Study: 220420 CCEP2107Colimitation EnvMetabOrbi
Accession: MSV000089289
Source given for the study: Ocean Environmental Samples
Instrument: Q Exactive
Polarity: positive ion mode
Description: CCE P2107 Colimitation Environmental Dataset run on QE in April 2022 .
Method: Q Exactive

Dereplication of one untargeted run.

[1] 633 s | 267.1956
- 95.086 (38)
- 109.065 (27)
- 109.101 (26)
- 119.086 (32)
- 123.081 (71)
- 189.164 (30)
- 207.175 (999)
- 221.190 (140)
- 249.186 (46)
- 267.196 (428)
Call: The ion is C16H27O3+.
Peaks:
  267.196 C16H27O3+ precursor
  249.186 C16H25O2+ (H2O lost)
  221.190 C15H25O+ (CH2O2 lost)
  207.175 C14H23O+ (C2H4O2 lost)
  123.081 C8H11O+ (C8H16O2 lost)

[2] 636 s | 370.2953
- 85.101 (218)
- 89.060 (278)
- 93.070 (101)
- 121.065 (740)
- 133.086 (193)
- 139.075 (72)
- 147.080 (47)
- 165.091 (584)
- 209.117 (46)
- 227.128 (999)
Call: Likely formula C21H36O4 ([M+NH4]+, ion C21H40NO4+). Class: Phenol ethers.
Possible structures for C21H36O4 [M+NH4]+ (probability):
  CCCCCCC(C)(C)c1ccc(OCCOCCOCCO)cc1 0.29
  not listed 0.71
Peaks:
  227.128 C12H19O4+ (C9H21N lost)
  165.091 C10H13O2+
  147.080 C10H11O+
  139.075 C8H11O2+
  121.065 C8H9O+
  93.070 C7H9+
  85.101 C6H13+

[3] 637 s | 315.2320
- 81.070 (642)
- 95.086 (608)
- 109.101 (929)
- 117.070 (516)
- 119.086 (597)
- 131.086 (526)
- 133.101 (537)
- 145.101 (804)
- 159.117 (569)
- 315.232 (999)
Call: The ion is C21H31O2+.
Peaks:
  315.232 C21H31O2+ precursor
  159.117 C12H15+ (C9H16O2 lost)
  145.101 C11H13+ (C10H18O2 lost)
  133.101 C10H13+ (C11H18O2 lost)
  131.086 C10H11+ (C11H20O2 lost)
  119.086 C9H11+ (C12H20O2 lost)
  117.070 C9H9+ (C12H22O2 lost)
  109.101 C8H13+
  95.086 C7H11+
  81.070 C6H9+

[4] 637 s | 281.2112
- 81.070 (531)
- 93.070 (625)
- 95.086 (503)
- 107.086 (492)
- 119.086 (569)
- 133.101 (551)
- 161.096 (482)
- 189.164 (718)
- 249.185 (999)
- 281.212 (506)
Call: The ion is C17H29O3+.
Peaks:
  281.212 C17H29O3+ precursor
  249.185 C16H25O2+ (CH4O lost)
  189.164 C14H21+ (C3H8O3 lost)
  133.101 C10H13+ (C7H16O3 lost)
  119.086 C9H11+ (C8H18O3 lost)
  107.086 C8H11+ (C9H18O3 lost)
  95.086 C7H11+ (C10H18O3 lost)
  93.070 C7H9+ (C10H20O3 lost)
  81.070 C6H9+

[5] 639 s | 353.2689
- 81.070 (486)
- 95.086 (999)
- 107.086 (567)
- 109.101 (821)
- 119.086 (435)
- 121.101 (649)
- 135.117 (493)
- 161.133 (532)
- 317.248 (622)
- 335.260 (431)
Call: Likely formula C21H36O4 ([M+H]+, ion C21H37O4+).
Peaks:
  317.248 C21H33O2+ (2 H2O lost)
  161.133 C12H17+ (C9H20O4 lost)
  135.117 C10H15+
  121.101 C9H13+
  119.086 C9H11+
  109.101 C8H13+
  107.086 C8H11+
  95.086 C7H11+
  81.070 C6H9+

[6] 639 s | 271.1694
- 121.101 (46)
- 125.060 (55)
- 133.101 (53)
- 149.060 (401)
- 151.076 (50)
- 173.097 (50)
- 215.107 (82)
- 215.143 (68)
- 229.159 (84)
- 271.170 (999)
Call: The ion is C18H23O2+.
Peaks:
  271.170 C18H23O2+ precursor
  229.159 C16H21O+ (C2H2O lost)
  215.143 C15H19O+ (C3H4O lost)
  215.107 C14H15O2+ (C4H8 lost)
  173.097 C12H13O+ (C6H10O lost)
  151.076 C9H11O2+ (C9H12 lost)
  149.060 C9H9O2+ (C9H14 lost)
  133.101 C10H13+ (C8H10O2 lost)
  125.060 C7H9O2+ (C11H14 lost)
  121.101 C9H13+ (C9H10O2 lost)

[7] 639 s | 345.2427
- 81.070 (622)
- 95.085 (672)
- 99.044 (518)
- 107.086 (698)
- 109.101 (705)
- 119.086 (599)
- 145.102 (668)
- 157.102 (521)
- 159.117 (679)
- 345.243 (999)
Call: The ion is C22H33O3+.
Peaks:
  345.243 C22H33O3+ precursor
  159.117 C12H15+ (C10H18O3 lost)
  157.102 C12H13+ (C10H20O3 lost)
  145.102 C11H13+
  119.086 C9H11+
  109.101 C8H13+
  107.086 C8H11+
  99.044 C5H7O2+
  95.085 C7H11+
  81.070 C6H9+

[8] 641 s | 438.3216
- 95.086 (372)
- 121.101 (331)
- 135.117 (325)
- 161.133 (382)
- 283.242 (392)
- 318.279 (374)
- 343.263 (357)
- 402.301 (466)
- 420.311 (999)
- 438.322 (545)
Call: The ion is C25H44NO5+.
Peaks:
  438.322 C25H44NO5+ precursor
  420.311 C25H42NO4+ (H2O lost)
  402.301 C25H40NO3+ (2 H2O lost)
  343.263 C23H35O2+ (C2H9NO3 lost)
  318.279 C21H36NO+ (C4H8O4 lost)
  161.133 C12H17+
  135.117 C10H15+
  121.101 C9H13+
  95.086 C7H11+

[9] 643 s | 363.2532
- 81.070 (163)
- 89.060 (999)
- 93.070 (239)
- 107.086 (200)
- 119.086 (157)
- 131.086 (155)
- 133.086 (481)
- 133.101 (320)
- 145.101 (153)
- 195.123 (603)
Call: Likely formula C22H34O4 ([M+H]+, ion C22H35O4+).
Peaks:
  145.101 C11H13+
  133.101 C10H13+
  131.086 C10H11+
  119.086 C9H11+
  107.086 C8H11+
  93.070 C7H9+
  81.070 C6H9+

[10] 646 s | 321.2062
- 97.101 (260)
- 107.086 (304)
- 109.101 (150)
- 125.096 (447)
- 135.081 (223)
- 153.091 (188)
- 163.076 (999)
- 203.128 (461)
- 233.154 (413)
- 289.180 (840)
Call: Likely formula C19H28O4 ([M+H]+, ion C19H29O4+).
Peaks:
  289.180 C18H25O3+ (CH4O lost)
  233.154 C15H21O2+ (C4H8O2 lost)
  203.128 C10H19O4+ (C9H10 lost)
  163.076 C10H11O2+ (C9H18O2 lost)
  153.091 C9H13O2+ (C10H16O2 lost)
  135.081 C9H11O+ (C10H18O3 lost)
  125.096 C8H13O+ (C11H16O3 lost)
  109.101 C8H13+
  107.086 C8H11+
  97.101 C7H13+

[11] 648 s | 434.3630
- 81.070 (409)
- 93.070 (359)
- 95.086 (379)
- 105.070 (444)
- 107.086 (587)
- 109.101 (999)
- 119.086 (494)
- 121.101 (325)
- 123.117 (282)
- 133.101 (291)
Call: Likely formula C27H44O3 ([M+NH4]+, ion C27H48NO3+).
Peaks:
  133.101 C10H13+
  123.117 C9H15+
  121.101 C9H13+
  119.086 C9H11+
  109.101 C8H13+
  107.086 C8H11+
  105.070 C8H9+
  95.086 C7H11+
  93.070 C7H9+
  81.070 C6H9+

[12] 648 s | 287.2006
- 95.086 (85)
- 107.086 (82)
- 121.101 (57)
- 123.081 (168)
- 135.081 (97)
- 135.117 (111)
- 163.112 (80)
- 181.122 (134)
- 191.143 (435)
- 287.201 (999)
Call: The ion is C19H27O2+.
Peaks:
  287.201 C19H27O2+ precursor
  191.143 C13H19O+ (C6H8O lost)
  181.122 C11H17O2+ (C8H10 lost)
  163.112 C11H15O+ (C8H12O lost)
  135.117 C10H15+ (C9H12O2 lost)
  135.081 C9H11O+ (C10H16O lost)
  123.081 C8H11O+ (C11H16O lost)
  121.101 C9H13+ (C10H14O2 lost)
  107.086 C8H11+ (C11H16O2 lost)
  95.086 C7H11+ (C12H16O2 lost)

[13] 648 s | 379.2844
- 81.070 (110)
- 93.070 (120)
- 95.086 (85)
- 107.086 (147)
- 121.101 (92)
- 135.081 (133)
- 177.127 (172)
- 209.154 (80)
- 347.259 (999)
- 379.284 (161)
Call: The ion is C23H39O4+.
Peaks:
  379.284 C23H39O4+ precursor
  347.259 C22H35O3+ (CH4O lost)
  209.154 C13H21O2+ (C10H18O2 lost)
  177.127 C12H17O+
  135.081 C9H11O+
  121.101 C9H13+
  107.086 C8H11+
  95.086 C7H11+
  93.070 C7H9+
  81.070 C6H9+

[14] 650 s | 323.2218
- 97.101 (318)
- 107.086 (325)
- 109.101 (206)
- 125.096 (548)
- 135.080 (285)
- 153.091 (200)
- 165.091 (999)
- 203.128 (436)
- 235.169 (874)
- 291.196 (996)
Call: Likely formula C19H30O4 ([M+H]+, ion C19H31O4+).
Peaks:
  291.196 C18H27O3+ (CH4O lost)
  235.169 C15H23O2+ (C4H8O2 lost)
  203.128 C10H19O4+ (C9H12 lost)
  165.091 C10H13O2+ (C9H18O2 lost)
  153.091 C9H13O2+ (C10H18O2 lost)
  135.080 C9H11O+ (C10H20O3 lost)
  125.096 C8H13O+ (C11H18O3 lost)
  109.101 C8H13+
  107.086 C8H11+
  97.101 C7H13+

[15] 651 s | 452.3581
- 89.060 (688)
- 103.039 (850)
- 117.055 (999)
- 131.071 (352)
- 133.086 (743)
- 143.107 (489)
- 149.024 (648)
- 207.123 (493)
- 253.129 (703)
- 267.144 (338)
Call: Likely formula C23H46O7 ([M+NH4]+, ion C23H50NO7+). Class: Carboxylic acids and derivatives.
Peaks:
  267.144 C11H23O7+ (C12H27N lost)
  253.129 C10H21O7+ (C13H29N lost)
  207.123 C9H19O5+
  143.107 C8H15O2+
  133.086 C6H13O3+
  131.071 C6H11O3+
  117.055 C5H9O3+
  103.039 C4H7O3+
  89.060 C4H9O2+

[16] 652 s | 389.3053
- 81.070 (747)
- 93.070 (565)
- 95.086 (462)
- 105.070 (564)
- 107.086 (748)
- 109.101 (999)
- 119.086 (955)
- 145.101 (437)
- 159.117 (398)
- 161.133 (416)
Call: Likely formula C25H40O3 ([M+H]+, ion C25H41O3+).
Peaks:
  161.133 C12H17+
  159.117 C12H15+
  145.101 C11H13+
  119.086 C9H11+
  109.101 C8H13+
  107.086 C8H11+
  105.070 C8H9+
  95.086 C7H11+
  93.070 C7H9+
  81.070 C6H9+

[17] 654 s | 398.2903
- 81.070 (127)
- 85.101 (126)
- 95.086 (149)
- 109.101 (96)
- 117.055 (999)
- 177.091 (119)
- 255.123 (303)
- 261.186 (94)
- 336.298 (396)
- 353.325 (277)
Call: Likely formula C22H36O5 ([M+NH4]+, ion C22H40NO5+).
Peaks:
  255.123 C13H19O5+ (C9H21N lost)
  177.091 C11H13O2+
  117.055 C5H9O3+
  109.101 C8H13+
  95.086 C7H11+
  85.101 C6H13+
  81.070 C6H9+

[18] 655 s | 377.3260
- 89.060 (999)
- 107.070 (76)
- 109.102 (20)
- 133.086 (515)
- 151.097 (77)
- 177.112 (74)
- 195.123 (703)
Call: Likely formula C21H44O5 ([M+H]+, ion C21H45O5+).
Possible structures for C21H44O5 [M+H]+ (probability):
  2-[2-[2-(2-tridecoxyethoxy)ethoxy]ethoxy]ethanol, CCCCCCCCCCCCCOCCOCCOCCOCCO 0.46
  2-[2-[2-[2-(11-methyldodecoxy)ethoxy]ethoxy]ethoxy]ethanol, CC(C)CCCCCCCCCCOCCOCCOCCOCCO 0.03
  not listed 0.51
Peaks:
  195.123 C8H19O5+ (C13H26 lost)
  151.097 C6H15O4+
  107.070 C4H11O3+

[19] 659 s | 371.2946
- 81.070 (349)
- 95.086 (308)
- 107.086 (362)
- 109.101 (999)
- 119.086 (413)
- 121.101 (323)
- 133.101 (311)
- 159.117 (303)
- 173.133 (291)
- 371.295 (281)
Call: The ion is C25H39O2+.
Peaks:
  371.295 C25H39O2+ precursor
  173.133 C13H17+ (C12H22O2 lost)
  159.117 C12H15+
  133.101 C10H13+
  121.101 C9H13+
  119.086 C9H11+
  109.101 C8H13+
  107.086 C8H11+
  95.086 C7H11+
  81.070 C6H9+

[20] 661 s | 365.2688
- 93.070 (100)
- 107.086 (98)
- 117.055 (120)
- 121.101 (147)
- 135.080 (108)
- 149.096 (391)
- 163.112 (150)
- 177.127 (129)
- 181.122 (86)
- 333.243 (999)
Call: The ion is C22H37O4+.
Peaks:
  333.243 C21H33O3+ (CH4O lost)
  181.122 C11H17O2+ (C11H20O2 lost)
  177.127 C12H17O+ (C10H20O3 lost)
  163.112 C11H15O+
  149.096 C10H13O+
  135.080 C9H11O+
  121.101 C9H13+
  117.055 C5H9O3+
  107.086 C8H11+
  93.070 C7H9+

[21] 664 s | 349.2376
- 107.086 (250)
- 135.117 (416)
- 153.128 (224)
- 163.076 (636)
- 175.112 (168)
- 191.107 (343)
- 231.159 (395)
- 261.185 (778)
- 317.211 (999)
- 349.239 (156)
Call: Likely formula C21H32O4 ([M+H]+, ion C21H33O4+).
Peaks:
  349.239 C21H33O4+ precursor
  317.211 C20H29O3+ (CH4O lost)
  261.185 C17H25O2+ (C4H8O2 lost)
  231.159 C12H23O4+ (C9H10 lost)
  191.107 C12H15O2+ (C9H18O2 lost)
  175.112 C12H15O+ (C9H18O3 lost)
  163.076 C10H11O2+ (C11H22O2 lost)
  153.128 C10H17O+ (C11H16O3 lost)
  135.117 C10H15+
  107.086 C8H11+

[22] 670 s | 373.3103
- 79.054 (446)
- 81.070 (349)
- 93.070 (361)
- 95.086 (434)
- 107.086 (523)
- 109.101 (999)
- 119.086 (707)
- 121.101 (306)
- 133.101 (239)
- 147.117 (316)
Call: The ion is C25H41O2+.
Peaks:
  147.117 C11H15+
  133.101 C10H13+
  121.101 C9H13+
  119.086 C9H11+
  109.101 C8H13+
  107.086 C8H11+
  95.086 C7H11+
  93.070 C7H9+
  81.070 C6H9+
  79.054 C6H7+

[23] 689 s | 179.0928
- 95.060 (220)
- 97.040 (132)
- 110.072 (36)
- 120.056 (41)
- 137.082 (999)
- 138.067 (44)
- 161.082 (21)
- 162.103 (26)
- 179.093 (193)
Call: The ion is C8H11N4O+.
Peaks:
  179.093 C8H11N4O+ precursor
  138.067 C6H8N3O+ (C2H3N lost)
  137.082 C6H9N4+ (C2H2O lost)
  120.056 C6H6N3+ (C2H5NO lost)
  97.040 C4H5N2O+ (C4H6N2 lost)
  95.060 C5H7N2+ (C3H4N2O lost)

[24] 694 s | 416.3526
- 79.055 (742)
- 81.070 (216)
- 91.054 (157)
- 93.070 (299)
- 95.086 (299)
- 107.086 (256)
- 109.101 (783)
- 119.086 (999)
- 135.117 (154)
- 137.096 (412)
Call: The ion is C27H46NO2+.
Peaks:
  137.096 C9H13O+
  135.117 C10H15+
  119.086 C9H11+
  109.101 C8H13+
  107.086 C8H11+
  95.086 C7H11+
  93.070 C7H9+
  91.054 C7H7+
  81.070 C6H9+
  79.055 C6H7+

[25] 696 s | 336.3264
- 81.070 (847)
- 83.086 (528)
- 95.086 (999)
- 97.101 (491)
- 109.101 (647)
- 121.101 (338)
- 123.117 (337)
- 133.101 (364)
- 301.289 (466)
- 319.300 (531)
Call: The ion is C22H42NO+.
Peaks:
  319.300 C22H39O+ (NH3 lost)
  301.289 C22H37+ (H2O + NH3 lost)
  133.101 C10H13+
  123.117 C9H15+
  121.101 C9H13+
  109.101 C8H13+
  97.101 C7H13+
  95.086 C7H11+
  83.086 C6H11+
  81.070 C6H9+

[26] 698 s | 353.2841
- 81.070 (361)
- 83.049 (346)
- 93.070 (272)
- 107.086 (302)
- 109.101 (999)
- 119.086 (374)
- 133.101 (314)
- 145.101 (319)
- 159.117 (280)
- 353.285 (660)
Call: The ion is C25H37O+. Class: Prenol lipids.
Peaks:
  353.285 C25H37O+ precursor
  159.117 C12H15+ (C13H22O lost)
  145.101 C11H13+
  133.101 C10H13+
  119.086 C9H11+
  109.101 C8H13+
  107.086 C8H11+
  93.070 C7H9+
  83.049 C5H7O+
  81.070 C6H9+

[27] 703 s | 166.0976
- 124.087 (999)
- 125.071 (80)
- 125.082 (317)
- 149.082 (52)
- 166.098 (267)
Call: Likely formula C8H11N3O ([M+H]+, ion C8H12N3O+). Class: Organonitrogen compounds.
Possible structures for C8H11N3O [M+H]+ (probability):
  N-(2,5-dimethylpyrimidin-4-yl)acetamide, CC(=O)Nc1nc(C)ncc1C (in silico) 0.08
  N-(2,6-dimethylpyrimidin-4-yl)acetamide, CC(=O)Nc1cc(C)nc(C)n1 (in silico) 0.06
  N-(4,6-dimethylpyrimidin-2-yl)acetamide, CC(=O)Nc1nc(C)cc(C)n1 0.06
  not listed 0.80
Peaks:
  166.098 C8H12N3O+ precursor
  125.071 C6H9N2O+ (C2H3N lost)
  124.087 C6H10N3+ (C2H2O lost)

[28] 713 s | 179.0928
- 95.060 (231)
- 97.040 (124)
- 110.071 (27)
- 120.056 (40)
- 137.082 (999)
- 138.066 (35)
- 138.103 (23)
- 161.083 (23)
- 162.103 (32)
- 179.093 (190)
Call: The ion is C8H11N4O+.
Peaks:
  179.093 C8H11N4O+ precursor
  137.082 C6H9N4+ (C2H2O lost)
  120.056 C6H6N3+ (C2H5NO lost)
  97.040 C4H5N2O+ (C4H6N2 lost)
  95.060 C5H7N2+ (C3H4N2O lost)

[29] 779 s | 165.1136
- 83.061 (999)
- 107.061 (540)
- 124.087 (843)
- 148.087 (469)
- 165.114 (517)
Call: The ion is C8H13N4+.
Peaks:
  165.114 C8H13N4+ precursor
  148.087 C8H10N3+ (NH3 lost)
  124.087 C6H10N3+ (C2H3N lost)
  107.061 C6H7N2+ (C2H6N2 lost)
  83.061 C4H7N2+ (C4H6N2 lost)

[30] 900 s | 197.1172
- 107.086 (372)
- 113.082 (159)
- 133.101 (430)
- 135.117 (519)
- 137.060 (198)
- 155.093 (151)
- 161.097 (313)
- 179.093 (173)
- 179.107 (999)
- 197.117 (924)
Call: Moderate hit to Loliolide, C1(=O)C=C2C(C)(C)CC(O)CC2(C)O1; C11H16O3 as [M+H]+. The formula is firmer than the structure. Belongs to Organoheterocyclic compounds / Benzofurans.
Peaks:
  197.117 C11H17O3+ precursor
  179.107 C11H15O2+ (H2O lost)
  161.097 C11H13O+ (2 H2O lost)
  137.060 C8H9O2+ (C3H8O lost)
  135.117 C10H15+ (CH2O3 lost)
  133.101 C10H13+ (CH2O2 + H2O lost)
  107.086 C8H11+ (C3H6O3 lost)
